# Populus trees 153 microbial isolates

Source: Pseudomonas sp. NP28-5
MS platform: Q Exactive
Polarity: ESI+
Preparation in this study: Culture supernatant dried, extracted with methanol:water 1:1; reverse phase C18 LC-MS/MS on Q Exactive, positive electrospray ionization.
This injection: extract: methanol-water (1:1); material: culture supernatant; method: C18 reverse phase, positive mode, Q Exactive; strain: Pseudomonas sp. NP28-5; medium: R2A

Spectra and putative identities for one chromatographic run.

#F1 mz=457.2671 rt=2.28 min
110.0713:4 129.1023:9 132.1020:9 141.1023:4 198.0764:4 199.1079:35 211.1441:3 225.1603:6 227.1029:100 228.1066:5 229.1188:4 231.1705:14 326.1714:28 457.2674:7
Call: Likely formula C21H36N4O7 ([M+H]+, ion C21H37N4O7+). (p = 0.99).
Fragment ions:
- 132.1020 C6H14NO2+
- 141.1023 C7H13N2O+
- 199.1079 C9H15N2O3+
- 225.1603 C12H21N2O2+
- 227.1029 C10H15N2O4+
- 231.1705 C11H23N2O3+
- 326.1714 C15H24N3O5+
- 457.2674 C21H37N4O7+ (precursor)

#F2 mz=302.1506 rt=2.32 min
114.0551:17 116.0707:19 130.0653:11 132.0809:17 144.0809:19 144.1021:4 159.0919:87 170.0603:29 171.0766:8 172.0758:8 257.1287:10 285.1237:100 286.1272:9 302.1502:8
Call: Level 3: C16H19N3O3 | [M+H]+ | trp-pro or isomer | c12ccccc1c(CC(N)C(=O)N1CCCC1C(=O)O)c[nH]2. Class: Organic acids and derivatives / Carboxylic acids and derivatives.
Fragment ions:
- 132.0809 C9H10N+
- 144.0809 C10H10N+
- 159.0919 C10H11N2+
- 170.0603 C11H8NO+
- 257.1287 C15H17N2O2+
- 285.1237 C16H17N2O3+
- 302.1502 C16H20N3O3+ (precursor)

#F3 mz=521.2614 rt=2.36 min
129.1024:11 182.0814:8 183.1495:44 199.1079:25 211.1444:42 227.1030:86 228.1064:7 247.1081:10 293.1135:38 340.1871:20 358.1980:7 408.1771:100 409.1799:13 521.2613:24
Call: Likely formula C25H36N4O8 ([M+H]+, ion C25H37N4O8+). Class: Polypeptides. (p = 1.00).
Fragment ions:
- 182.0814 C9H12NO3+
- 183.1495 C10H19N2O+
- 199.1079 C9H15N2O3+
- 211.1444 C11H19N2O2+
- 227.1030 C10H15N2O4+
- 247.1081 C13H15N2O3+
- 293.1135 C14H17N2O5+
- 340.1871 C16H26N3O5+
- 358.1980 C16H28N3O6+
- 408.1771 C19H26N3O7+
- 521.2613 C25H37N4O8+ (precursor)

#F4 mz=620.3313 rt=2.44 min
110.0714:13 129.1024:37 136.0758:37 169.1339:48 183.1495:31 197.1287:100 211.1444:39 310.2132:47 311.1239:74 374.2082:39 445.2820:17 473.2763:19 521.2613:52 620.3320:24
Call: Likely formula C30H45N5O9 ([M+H]+, ion C30H46N5O9+). Class: Polypeptides. (p = 0.95).
Candidates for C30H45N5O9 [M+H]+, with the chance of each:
- CC(C)CC(NC(=O)C1CCCN1C(=O)C(N)C(C)C)C(=O)NC(Cc1ccc(O)cc1)C(=O)NC(CCC(=O)O)C(=O)O (in silico) (0.09)
- CCC(C)C(NC(=O)C1CCCN1C(=O)C(N)C(C)C)C(=O)NC(Cc1ccc(O)cc1)C(=O)NC(CCC(=O)O)C(=O)O (in silico) (0.06)
- none of these (0.85)
Fragment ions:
- 110.0714 C5H8N3+
- 136.0758 C8H10NO+
- 169.1339 C9H17N2O+
- 183.1495 C10H19N2O+
- 197.1287 C10H17N2O2+
- 211.1444 C11H19N2O2+
- 310.2132 C16H28N3O3+
- 311.1239 C14H19N2O6+
- 374.2082 C20H28N3O4+
- 445.2820 C24H37N4O4+
- 521.2613 C25H37N4O8+
- 620.3320 C30H46N5O9+ (precursor)

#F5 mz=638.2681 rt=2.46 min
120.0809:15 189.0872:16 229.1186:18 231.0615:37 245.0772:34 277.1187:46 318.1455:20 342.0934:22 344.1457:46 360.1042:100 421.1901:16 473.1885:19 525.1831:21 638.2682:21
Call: Likely formula C28H39N5O12 ([M+H]+, ion C28H40N5O12+). Class: Carboxylic acids and derivatives. (p = 0.98).
Fragment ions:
- 120.0809 C8H10N+
- 189.0872 C7H13N2O4+
- 229.1186 C10H17N2O4+
- 231.0615 C8H11N2O6+
- 245.0772 C9H13N2O6+
- 277.1187 C14H17N2O4+
- 318.1455 C16H20N3O4+
- 342.0934 C13H16N3O8+
- 344.1457 C14H22N3O7+
- 360.1042 C13H18N3O9+
- 473.1885 C19H29N4O10+
- 525.1831 C22H29N4O11+
- 638.2682 C28H40N5O12+ (precursor)

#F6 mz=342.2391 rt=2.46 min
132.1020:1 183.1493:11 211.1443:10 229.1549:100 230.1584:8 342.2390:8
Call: [M+H]+ of C17H31N3O4: diprotin A, CCC(C)C(N)C(=O)N1CCCC1C(=O)NC(C(=O)O)C(C)CC, or an isomer much like it. (p = 0.95).
Candidates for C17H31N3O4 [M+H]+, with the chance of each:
- diprotin A, CCC(C)C(N)C(=O)N1CCCC1C(=O)NC(C(=O)O)C(C)CC (0.40)
- Ile-Pro-Leu, CCC(C)C(N)C(=O)N1CCCC1C(=O)NC(CC(C)C)C(=O)O (0.06)
- Leu-Pro-Ile, CCC(C)C(NC(=O)C1CCCN1C(=O)C(N)CC(C)C)C(=O)O (0.05)
- none of these (0.49)
Fragment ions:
- 183.1493 C10H19N2O+
- 211.1443 C11H19N2O2+
- 229.1549 C11H21N2O3+
- 342.2390 C17H32N3O4+ (precursor)

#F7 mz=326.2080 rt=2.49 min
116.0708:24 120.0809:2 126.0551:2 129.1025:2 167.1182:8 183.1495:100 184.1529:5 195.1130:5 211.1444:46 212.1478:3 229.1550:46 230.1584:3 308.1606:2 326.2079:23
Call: Likely formula C16H27N3O4 ([M+H]+, ion C16H28N3O4+). (p = 0.97).
Candidates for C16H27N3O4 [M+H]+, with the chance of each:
- Pro-Ile-Pro, CCC(C)C(NC(=O)C1CCCN1)C(=O)N1CCCC1C(=O)O (0.47)
- Pro-Leu-Pro, CC(C)CC(NC(=O)C1CCCN1)C(=O)N1CCCC1C(=O)O (0.14)
- none of these (0.39)
Fragment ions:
- 116.0708 C5H10NO2+
- 167.1182 C9H15N2O+
- 183.1495 C10H19N2O+
- 195.1130 C10H15N2O2+
- 211.1444 C11H19N2O2+
- 229.1550 C11H21N2O3+
- 326.2079 C16H28N3O4+ (precursor)

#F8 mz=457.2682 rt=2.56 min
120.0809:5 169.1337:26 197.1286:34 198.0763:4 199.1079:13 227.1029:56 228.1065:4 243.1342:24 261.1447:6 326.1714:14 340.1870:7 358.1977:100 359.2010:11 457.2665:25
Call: Likely formula C21H36N4O7 ([M+H]+, ion C21H37N4O7+). (p = 0.99).
Fragment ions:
- 120.0809 C8H10N+
- 169.1337 C9H17N2O+
- 197.1286 C10H17N2O2+
- 198.0763 C9H12NO4+
- 199.1079 C9H15N2O3+
- 227.1029 C10H15N2O4+
- 243.1342 C11H19N2O4+
- 261.1447 C11H21N2O5+
- 326.1714 C15H24N3O5+
- 340.1870 C16H26N3O5+
- 358.1977 C16H28N3O6+
- 457.2665 C21H37N4O7+ (precursor)

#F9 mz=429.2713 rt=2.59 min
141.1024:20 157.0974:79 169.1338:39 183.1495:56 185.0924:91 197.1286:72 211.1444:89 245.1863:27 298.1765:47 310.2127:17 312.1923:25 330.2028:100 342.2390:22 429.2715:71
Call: The ion is C20H37N4O6+. Class: Polypeptides. (p = 0.99).
Fragment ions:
- 141.1024 C7H13N2O+
- 157.0974 C7H13N2O2+
- 169.1338 C9H17N2O+
- 183.1495 C10H19N2O+
- 185.0924 C8H13N2O3+
- 197.1286 C10H17N2O2+
- 211.1444 C11H19N2O2+
- 245.1863 C12H25N2O3+
- 298.1765 C14H24N3O4+
- 310.2127 C16H28N3O3+
- 312.1923 C15H26N3O4+
- 330.2028 C15H28N3O5+
- 342.2390 C17H32N3O4+
- 429.2715 C20H37N4O6+ (precursor)

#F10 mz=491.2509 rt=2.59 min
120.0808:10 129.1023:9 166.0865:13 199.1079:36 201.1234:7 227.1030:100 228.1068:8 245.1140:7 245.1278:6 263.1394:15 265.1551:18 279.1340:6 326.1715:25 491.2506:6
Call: Likely formula C24H34N4O7 ([M+H]+, ion C24H35N4O7+). (p = 0.95).
Candidates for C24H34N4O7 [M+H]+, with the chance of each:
- CC(C)C(NC(=O)C(CCC(=O)O)NC(=O)C1CCCN1)C(=O)NC(Cc1ccccc1)C(=O)O (in silico) (0.13)
- none of these (0.87)
Fragment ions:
- 120.0808 C8H10N+
- 166.0865 C9H12NO2+
- 199.1079 C9H15N2O3+
- 201.1234 C9H17N2O3+
- 227.1030 C10H15N2O4+
- 245.1140 C10H17N2O5+
- 245.1278 C14H17N2O2+
- 263.1394 C14H19N2O3+
- 265.1551 C14H21N2O3+
- 279.1340 C14H19N2O4+
- 326.1715 C15H24N3O5+
- 491.2506 C24H35N4O7+ (precursor)

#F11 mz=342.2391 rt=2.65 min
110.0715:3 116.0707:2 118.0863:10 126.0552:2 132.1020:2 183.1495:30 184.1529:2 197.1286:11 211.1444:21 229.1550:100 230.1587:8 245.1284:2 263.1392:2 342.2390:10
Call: [M+H]+ of C17H31N3O4: diprotin A, CCC(C)C(N)C(=O)N1CCCC1C(=O)NC(C(=O)O)C(C)CC, or an isomer much like it. Class: Carboxylic acids and derivatives. (p = 0.95).
Candidates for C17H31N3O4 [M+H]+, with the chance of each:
- diprotin A, CCC(C)C(N)C(=O)N1CCCC1C(=O)NC(C(=O)O)C(C)CC (0.19)
- Leu-Pro-Ile, CCC(C)C(NC(=O)C1CCCN1C(=O)C(N)CC(C)C)C(=O)O (0.07)
- Ile-Pro-Leu, CCC(C)C(N)C(=O)N1CCCC1C(=O)NC(CC(C)C)C(=O)O (0.06)
- Leu-Pro-Leu, CC(C)CC(N)C(=O)N1CCCC1C(=O)NC(CC(C)C)C(=O)O (0.05)
- none of these (0.63)
Fragment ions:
- 118.0863 C5H12NO2+
- 183.1495 C10H19N2O+
- 197.1286 C10H17N2O2+
- 211.1444 C11H19N2O2+
- 229.1550 C11H21N2O3+
- 342.2390 C17H32N3O4+ (precursor)

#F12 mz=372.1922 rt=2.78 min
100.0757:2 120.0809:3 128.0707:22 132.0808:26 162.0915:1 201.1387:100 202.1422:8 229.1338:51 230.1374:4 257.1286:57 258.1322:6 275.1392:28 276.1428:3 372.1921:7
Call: Likely formula C20H25N3O4 ([M+H]+, ion C20H26N3O4+). Class: Carboxylic acids and derivatives. (p = 0.98).
Fragment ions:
- 128.0707 C6H10NO2+
- 132.0808 C9H10N+
- 201.1387 C13H17N2+
- 229.1338 C14H17N2O+
- 257.1286 C15H17N2O2+
- 275.1392 C15H19N2O3+
- 372.1921 C20H26N3O4+ (precursor)

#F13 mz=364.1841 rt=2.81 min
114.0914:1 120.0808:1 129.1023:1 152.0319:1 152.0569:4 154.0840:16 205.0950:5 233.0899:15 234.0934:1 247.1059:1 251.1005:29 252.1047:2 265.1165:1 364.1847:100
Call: Likely formula C16H27N3O5 ([M+Na]+, ion C16H27N3NaO5+). (p = 0.96).
Fragment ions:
- 154.0840 C6H13NNaO2+
- 205.0950 C9H14N2NaO2+
- 233.0899 C10H14N2NaO3+
- 251.1005 C10H16N2NaO4+
- 265.1165 C11H18N2NaO4+
- 364.1847 C16H27N3NaO5+ (precursor)

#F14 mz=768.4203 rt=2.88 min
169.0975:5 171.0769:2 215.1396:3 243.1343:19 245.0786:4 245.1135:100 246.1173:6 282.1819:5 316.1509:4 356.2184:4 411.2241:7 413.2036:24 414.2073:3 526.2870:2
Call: No confident match or formula.

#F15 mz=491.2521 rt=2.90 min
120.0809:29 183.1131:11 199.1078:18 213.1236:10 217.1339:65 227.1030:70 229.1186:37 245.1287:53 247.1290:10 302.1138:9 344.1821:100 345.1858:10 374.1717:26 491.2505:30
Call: Likely formula C24H34N4O7 ([M+H]+, ion C24H35N4O7+). Class: Polypeptides. (p = 0.97).
Candidates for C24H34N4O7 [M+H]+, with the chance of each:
- CC(C)C(NC(=O)C(CCC(=O)O)NC(=O)C1CCCN1C(=O)C(N)Cc1ccccc1)C(=O)O (in silico) (0.23)
- none of these (0.77)
Fragment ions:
- 120.0809 C8H10N+
- 183.1131 C9H15N2O2+
- 199.1078 C9H15N2O3+
- 213.1236 C10H17N2O3+
- 217.1339 C13H17N2O+
- 227.1030 C10H15N2O4+
- 229.1186 C10H17N2O4+
- 245.1287 C14H17N2O2+
- 247.1290 C10H19N2O5+
- 302.1138 C15H16N3O4+
- 344.1821 C15H26N3O6+
- 374.1717 C19H24N3O5+
- 491.2505 C24H35N4O7+ (precursor)

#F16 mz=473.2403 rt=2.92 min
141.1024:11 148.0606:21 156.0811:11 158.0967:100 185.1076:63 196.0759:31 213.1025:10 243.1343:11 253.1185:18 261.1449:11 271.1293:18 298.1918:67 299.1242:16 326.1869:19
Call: Likely formula C24H32N4O6 ([M+H]+, ion C24H33N4O6+). (p = 0.98).
Fragment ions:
- 141.1024 C7H13N2O+
- 148.0606 C5H10NO4+
- 156.0811 C11H10N+
- 158.0967 C11H12N+
- 185.1076 C12H13N2+
- 196.0759 C13H10NO+
- 213.1025 C13H13N2O+
- 243.1343 C11H19N2O4+
- 253.1185 C12H17N2O4+
- 261.1449 C11H21N2O5+
- 271.1293 C12H19N2O5+
- 298.1918 C18H24N3O+
- 299.1242 C13H19N2O6+
- 326.1869 C19H24N3O2+

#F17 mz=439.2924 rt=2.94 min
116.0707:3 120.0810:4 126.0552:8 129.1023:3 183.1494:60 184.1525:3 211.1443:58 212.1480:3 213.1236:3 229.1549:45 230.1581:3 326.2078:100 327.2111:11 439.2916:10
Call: Likely formula C22H38N4O5 ([M+H]+, ion C22H39N4O5+). Class: Polypeptides. (p = 0.99).
Candidates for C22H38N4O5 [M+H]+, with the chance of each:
- CC(C)CC(N)C(=O)N1CCCC1C(=O)N1CCCC1C(=O)NC(CC(C)C)C(=O)O (0.09)
- CCC(C)C(N)C(=O)N1CCCC1C(=O)N1CCCC1C(=O)NC(CC(C)C)C(=O)O (in silico) (0.07)
- CCC(C)C(NC(=O)C1CCCN1C(=O)C1CCCN1C(=O)C(N)CC(C)C)C(=O)O (in silico) (0.04)
- CCC(C)C(N)C(=O)N1CCCC1C(=O)N1CCCC1C(=O)NC(C(=O)O)C(C)CC (in silico) (0.04)
- none of these (0.76)
Fragment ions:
- 126.0552 C6H8NO2+
- 183.1494 C10H19N2O+
- 211.1443 C11H19N2O2+
- 229.1549 C11H21N2O3+
- 326.2078 C16H28N3O4+
- 439.2916 C22H39N4O5+ (precursor)

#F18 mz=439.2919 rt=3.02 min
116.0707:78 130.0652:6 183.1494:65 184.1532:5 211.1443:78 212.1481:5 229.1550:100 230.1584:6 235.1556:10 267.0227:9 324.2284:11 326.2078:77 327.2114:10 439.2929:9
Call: Likely formula C22H38N4O5 ([M+H]+, ion C22H39N4O5+). Class: Polypeptides. (p = 0.95).
Candidates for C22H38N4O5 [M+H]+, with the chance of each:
- CC(C)CC(N)C(=O)N1CCCC1C(=O)N1CCCC1C(=O)NC(CC(C)C)C(=O)O (0.09)
- CCC(C)C(N)C(=O)N1CCCC1C(=O)N1CCCC1C(=O)NC(CC(C)C)C(=O)O (in silico) (0.07)
- CCC(C)C(NC(=O)C1CCCN1C(=O)C1CCCN1C(=O)C(N)CC(C)C)C(=O)O (in silico) (0.04)
- CCC(C)C(N)C(=O)N1CCCC1C(=O)N1CCCC1C(=O)NC(C(=O)O)C(C)CC (in silico) (0.04)
- none of these (0.76)
Fragment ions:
- 116.0707 C5H10NO2+
- 130.0652 C9H8N+
- 183.1494 C10H19N2O+
- 211.1443 C11H19N2O2+
- 229.1550 C11H21N2O3+
- 235.1556 C12H19N4O+
- 324.2284 C17H30N3O3+
- 326.2078 C16H28N3O4+
- 439.2929 C22H39N4O5+ (precursor)

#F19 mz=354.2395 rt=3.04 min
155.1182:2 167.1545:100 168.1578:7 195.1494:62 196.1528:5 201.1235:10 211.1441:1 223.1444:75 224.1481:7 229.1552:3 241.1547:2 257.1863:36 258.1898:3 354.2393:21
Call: Likely formula C18H31N3O4 ([M+H]+, ion C18H32N3O4+). Class: Carboxylic acids and derivatives. (p = 0.92).
Fragment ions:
- 167.1545 C10H19N2+
- 195.1494 C11H19N2O+
- 201.1235 C9H17N2O3+
- 223.1444 C12H19N2O2+
- 257.1863 C13H25N2O3+
- 354.2393 C18H32N3O4+ (precursor)

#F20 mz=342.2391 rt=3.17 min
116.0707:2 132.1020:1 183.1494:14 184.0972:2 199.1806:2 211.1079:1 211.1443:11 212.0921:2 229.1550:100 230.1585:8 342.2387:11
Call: [M+H]+ of C17H31N3O4: diprotin A, CCC(C)C(N)C(=O)N1CCCC1C(=O)NC(C(=O)O)C(C)CC, or an isomer much like it. Class: Carboxylic acids and derivatives. (p = 0.97).
Candidates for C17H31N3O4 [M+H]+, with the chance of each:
- diprotin A, CCC(C)C(N)C(=O)N1CCCC1C(=O)NC(C(=O)O)C(C)CC (0.20)
- Leu-Pro-Ile, CCC(C)C(NC(=O)C1CCCN1C(=O)C(N)CC(C)C)C(=O)O (0.07)
- Ile-Pro-Leu, CCC(C)C(N)C(=O)N1CCCC1C(=O)NC(CC(C)C)C(=O)O (0.06)
- Leu-Pro-Leu, CC(C)CC(N)C(=O)N1CCCC1C(=O)NC(CC(C)C)C(=O)O (0.05)
- none of these (0.62)
Fragment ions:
- 183.1494 C10H19N2O+
- 211.1443 C11H19N2O2+
- 229.1550 C11H21N2O3+
- 342.2387 C17H32N3O4+ (precursor)

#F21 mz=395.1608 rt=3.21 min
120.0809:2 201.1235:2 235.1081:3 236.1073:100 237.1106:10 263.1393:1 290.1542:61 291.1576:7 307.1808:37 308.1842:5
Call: Not annotated.

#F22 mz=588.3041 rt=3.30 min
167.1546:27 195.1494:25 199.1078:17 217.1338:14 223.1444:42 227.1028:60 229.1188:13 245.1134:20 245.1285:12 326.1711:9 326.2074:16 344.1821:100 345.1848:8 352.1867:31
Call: Likely formula C29H41N5O8 ([M+H]+, ion C29H42N5O8+). (p = 0.95).
Fragment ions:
- 167.1546 C10H19N2+
- 195.1494 C11H19N2O+
- 199.1078 C9H15N2O3+
- 217.1338 C13H17N2O+
- 223.1444 C12H19N2O2+
- 227.1028 C10H15N2O4+
- 229.1188 C10H17N2O4+
- 245.1134 C10H17N2O5+
- 245.1285 C14H17N2O2+
- 326.1711 C15H24N3O5+
- 326.2074 C16H28N3O4+
- 344.1821 C15H26N3O6+
- 352.1867 C17H26N3O5+

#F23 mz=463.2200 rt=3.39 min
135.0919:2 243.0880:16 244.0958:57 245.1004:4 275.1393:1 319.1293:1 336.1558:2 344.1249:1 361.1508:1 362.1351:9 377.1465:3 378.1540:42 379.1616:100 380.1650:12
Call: Unknown.

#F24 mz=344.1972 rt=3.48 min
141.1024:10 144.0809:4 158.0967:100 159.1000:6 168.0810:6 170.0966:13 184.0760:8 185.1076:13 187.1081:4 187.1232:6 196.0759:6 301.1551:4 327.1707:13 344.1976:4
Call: Likely formula C19H25N3O3 ([M+H]+, ion C19H26N3O3+). Class: Carboxylic acids and derivatives. (p = 1.00).
Candidates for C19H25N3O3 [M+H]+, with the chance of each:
- CCC(C)C(NC(=O)C1Cc2c([nH]c3ccccc23)C(C)N1)C(=O)O (in silico) (0.11)
- CC(C)CC(NC(=O)C1Cc2c([nH]c3ccccc23)C(C)N1)C(=O)O (in silico) (0.03)
- none of these (0.86)
Fragment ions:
- 141.1024 C7H13N2O+
- 158.0967 C11H12N+
- 168.0810 C12H10N+
- 170.0966 C12H12N+
- 184.0760 C12H10NO+
- 185.1076 C12H13N2+
- 187.1232 C12H15N2+
- 196.0759 C13H10NO+
- 301.1551 C17H21N2O3+
- 327.1707 C19H23N2O3+
- 344.1976 C19H26N3O3+ (precursor)

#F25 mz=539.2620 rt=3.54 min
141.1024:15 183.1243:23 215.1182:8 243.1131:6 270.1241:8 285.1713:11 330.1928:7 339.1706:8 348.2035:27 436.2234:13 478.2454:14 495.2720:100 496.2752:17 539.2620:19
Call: Likely formula C27H34N6O6 ([M+H]+, ion C27H35N6O6+). Class: Carboxylic acids and derivatives. (p = 0.95).
Fragment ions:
- 141.1024 C7H13N2O+
- 183.1243 C8H15N4O+
- 215.1182 C13H15N2O+
- 243.1131 C14H15N2O2+
- 270.1241 C15H16N3O2+
- 285.1713 C16H21N4O+
- 330.1928 C17H24N5O2+
- 339.1706 C20H23N2O3+
- 348.2035 C17H26N5O3+
- 436.2234 C25H30N3O4+
- 478.2454 C26H32N5O4+
- 495.2720 C26H35N6O4+
- 539.2620 C27H35N6O6+ (precursor)

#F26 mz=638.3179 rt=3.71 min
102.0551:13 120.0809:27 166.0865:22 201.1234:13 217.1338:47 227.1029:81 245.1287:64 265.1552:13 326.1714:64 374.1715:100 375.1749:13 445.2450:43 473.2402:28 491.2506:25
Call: Likely formula C33H43N5O8 ([M+H]+, ion C33H44N5O8+). (p = 1.00).
Candidates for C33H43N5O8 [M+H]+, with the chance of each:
- CC(C)C(NC(=O)C(CCC(=O)O)NC(=O)C1CCCN1C(=O)C(N)Cc1ccccc1)C(=O)NC(Cc1ccccc1)C(=O)O (in silico) (0.22)
- none of these (0.78)
Fragment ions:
- 102.0551 C4H8NO2+
- 120.0809 C8H10N+
- 166.0865 C9H12NO2+
- 201.1234 C9H17N2O3+
- 217.1338 C13H17N2O+
- 227.1029 C10H15N2O4+
- 245.1287 C14H17N2O2+
- 265.1552 C14H21N2O3+
- 326.1714 C15H24N3O5+
- 374.1715 C19H24N3O5+
- 445.2450 C23H33N4O5+
- 473.2402 C24H33N4O6+
- 491.2506 C24H35N4O7+

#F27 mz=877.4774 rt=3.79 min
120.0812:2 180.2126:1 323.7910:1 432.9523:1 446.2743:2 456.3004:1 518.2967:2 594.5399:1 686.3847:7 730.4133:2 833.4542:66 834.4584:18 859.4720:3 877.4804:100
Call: Likely formula C43H66N8O10 ([M+Na]+, ion C43H66N8NaO10+). (p = 0.96).
Fragment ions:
- 686.3847 C32H53N7NaO8+
- 859.4720 C43H64N8NaO9+
- 877.4804 C43H66N8NaO10+ (precursor)

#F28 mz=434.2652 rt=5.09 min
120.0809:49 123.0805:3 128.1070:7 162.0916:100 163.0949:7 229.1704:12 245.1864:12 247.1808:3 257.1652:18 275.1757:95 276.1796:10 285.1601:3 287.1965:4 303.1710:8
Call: Likely formula C23H35N3O5 ([M+H]+, ion C23H36N3O5+). (p = 0.99).
Fragment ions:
- 120.0809 C8H10N+
- 128.1070 C7H14NO+
- 162.0916 C10H12NO+
- 229.1704 C15H21N2+
- 245.1864 C12H25N2O3+
- 257.1652 C16H21N2O+
- 275.1757 C16H23N2O2+
- 303.1710 C17H23N2O3+

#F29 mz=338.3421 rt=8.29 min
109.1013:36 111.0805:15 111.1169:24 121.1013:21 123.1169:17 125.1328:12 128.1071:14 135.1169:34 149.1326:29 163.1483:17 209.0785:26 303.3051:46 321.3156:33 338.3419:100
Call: Level 3: C22H43NO | [M+H]+ | FA 22:1 amide or isomer. Compound class: fatty acid amide.
Fragment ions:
- 109.1013 C8H13+
- 111.1169 C8H15+
- 121.1013 C9H13+
- 123.1169 C9H15+
- 128.1071 C7H14NO+
- 135.1169 C10H15+
- 149.1326 C11H17+
- 163.1483 C12H19+
- 303.3051 C22H39+
- 321.3156 C22H41O+
- 338.3419 C22H44NO+ (precursor)

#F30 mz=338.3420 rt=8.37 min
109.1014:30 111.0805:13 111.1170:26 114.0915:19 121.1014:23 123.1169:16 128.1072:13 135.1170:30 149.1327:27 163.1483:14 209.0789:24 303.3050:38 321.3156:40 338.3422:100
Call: Tentative: FA 22:1 amide (C22H43NO, [M+H]+). Compound class: fatty acid amide.
Fragment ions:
- 109.1014 C8H13+
- 111.1170 C8H15+
- 114.0915 C6H12NO+
- 121.1014 C9H13+
- 123.1169 C9H15+
- 128.1072 C7H14NO+
- 135.1170 C10H15+
- 149.1327 C11H17+
- 163.1483 C12H19+
- 303.3050 C22H39+
- 321.3156 C22H41O+
- 338.3422 C22H44NO+ (precursor)
